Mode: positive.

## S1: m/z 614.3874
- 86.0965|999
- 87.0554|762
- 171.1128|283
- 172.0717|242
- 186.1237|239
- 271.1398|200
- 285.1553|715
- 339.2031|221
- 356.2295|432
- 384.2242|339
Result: C28H52N7O8+; most likely C28H51N7O8 as [M+H]+. No structure assigned. RT 3.1 min.
Peak formulas, by exact mass: 86.0965 C5H12N+; 87.0554 C3H7N2O+; 171.1128 C8H15N2O2+; 172.0717 C6H10N3O3+; 186.1237 C8H16N3O2+; 339.2031 C16H27N4O4+; 384.2242 C17H30N5O5+

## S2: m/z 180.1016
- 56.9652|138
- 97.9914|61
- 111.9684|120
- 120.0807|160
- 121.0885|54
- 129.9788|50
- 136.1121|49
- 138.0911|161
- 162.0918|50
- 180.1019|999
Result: Ion formula C10H14NO2+; adduct and structure open. Possibly formed in the source. RT 3.2 min.
Peak formulas, by exact mass: 120.0807 C8H10N+ loss of C2H4O2; 121.0885 C8H11N+•; 136.1121 C9H14N+ loss of CO2; 138.0911 C8H12NO+ loss of C2H2O; 162.0918 C10H12NO+ loss of H2O; 180.1019 precursor

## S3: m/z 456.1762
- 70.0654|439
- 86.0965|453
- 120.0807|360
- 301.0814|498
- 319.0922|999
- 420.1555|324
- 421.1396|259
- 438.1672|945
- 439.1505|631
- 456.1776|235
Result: Ion formula C23H26N3O7+; adduct and structure open. RT 3.2 min.
Peak formulas, by exact mass: 70.0654 C4H8N+; 86.0965 C5H12N+; 120.0807 C8H10N+; 301.0814 C15H13N2O5+ loss of C8H13NO2; 319.0922 C15H15N2O6+ loss of C8H11NO; 420.1555 C23H22N3O5+ loss of 2 H2O; 421.1396 C23H21N2O6+ loss of H2O + NH3; 438.1672 C23H24N3O6+ loss of H2O; 439.1505 C23H23N2O7+ loss of NH3; 456.1776 precursor
Structure candidates for C23H25N3O7 [M+H]+, most likely first: CN(C)c1ccc(O)c2c(O)c3c(cc12)CC1C(N(C)C)C(=O)C(C(N)=O)=C(O)C1(O)C3=O: 12%; NC(=O)C1=C(O)C2(O)C(=O)C3=C(O)c4c(O)ccc(N5CCCC5)c4CC3CC2C(N)C1=O: 7%; none of these: 81%

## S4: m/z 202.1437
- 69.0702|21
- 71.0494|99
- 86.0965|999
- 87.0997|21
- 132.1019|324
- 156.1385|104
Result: C10H20NO3+; most likely C10H19NO3 as [M+H]+. No structure assigned. RT 3.2 min.
Peak formulas, by exact mass: 71.0494 C4H7O+ loss of C6H13NO2; 86.0965 C5H12N+ loss of C5H8O3; 132.1019 C6H14NO2+ loss of C4H6O; 156.1385 C9H18NO+ loss of CH2O2

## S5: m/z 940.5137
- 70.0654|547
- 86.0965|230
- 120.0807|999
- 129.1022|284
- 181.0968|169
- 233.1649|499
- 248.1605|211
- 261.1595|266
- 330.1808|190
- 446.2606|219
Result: Ion formula C46H70N9O12+; adduct and structure open. RT 3.2 min.
Peak formulas, by exact mass: 70.0654 C4H8N+; 86.0965 C5H12N+; 120.0807 C8H10N+; 129.1022 C6H13N2O+; 181.0968 C9H13N2O2+; 233.1649 C14H21N2O+; 248.1605 C10H22N3O4+; 261.1595 C15H21N2O2+; 330.1808 C18H24N3O3+

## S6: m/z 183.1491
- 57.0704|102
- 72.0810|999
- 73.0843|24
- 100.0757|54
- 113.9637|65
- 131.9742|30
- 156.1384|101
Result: Ion formula C10H19N2O+; adduct and structure open. RT 3.2 min.
Peak formulas, by exact mass: 57.0704 C4H9+ loss of C6H10N2O; 72.0810 C4H10N+ loss of C6H9NO; 100.0757 C5H10NO+ loss of C5H9N; 156.1384 C9H18NO+ loss of HCN

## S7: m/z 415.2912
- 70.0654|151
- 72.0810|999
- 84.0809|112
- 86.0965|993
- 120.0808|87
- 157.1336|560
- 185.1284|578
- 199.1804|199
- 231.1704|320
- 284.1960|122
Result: C20H39N4O5+; most likely C20H38N4O5 as [M+H]+. No structure assigned. RT 3.1 min.
Peak formulas, by exact mass: 70.0654 C4H8N+; 72.0810 C4H10N+; 84.0809 C5H10N+; 86.0965 C5H12N+; 120.0808 C8H10N+; 157.1336 C8H17N2O+; 185.1284 C9H17N2O2+; 199.1804 C11H23N2O+; 231.1704 C11H23N2O3+ loss of C9H16N2O2; 284.1960 C14H26N3O3+ loss of C6H13NO2
Structure candidates for C20H38N4O5 [M+H]+, most likely first: CCC(C)C(NC(=O)C(NC(=O)C(NC(=O)C(C)N)C(C)CC)C(C)C)C(=O)O (in silico): 7%; CCC(C)C(NC(=O)C(C)N)C(=O)NC(C(=O)NC(CC(C)C)C(=O)O)C(C)C (in silico): 3%; none of these: 90%

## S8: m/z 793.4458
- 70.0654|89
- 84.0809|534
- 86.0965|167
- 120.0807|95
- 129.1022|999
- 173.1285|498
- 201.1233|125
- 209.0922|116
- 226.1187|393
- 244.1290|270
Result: C37H61N8O11+; most likely C37H60N8O11 as [M+H]+. No structure assigned. RT 3.1 min.
Peak formulas, by exact mass: 70.0654 C4H8N+; 84.0809 C5H10N+; 86.0965 C5H12N+; 120.0807 C8H10N+; 129.1022 C6H13N2O+; 173.1285 C8H17N2O2+; 201.1233 C9H17N2O3+; 209.0922 C10H13N2O3+; 226.1187 C10H16N3O3+; 244.1290 C10H18N3O4+

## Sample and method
Sample origin: Homo sapiens
Mass spectrometer: Q Exactive
Preparation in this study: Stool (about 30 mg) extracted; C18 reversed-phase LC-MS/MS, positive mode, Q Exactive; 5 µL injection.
Material: feces
Method: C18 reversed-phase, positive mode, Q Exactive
Clinical group: inflammatory bowel disease
Data set: SEED - Hyperbaric
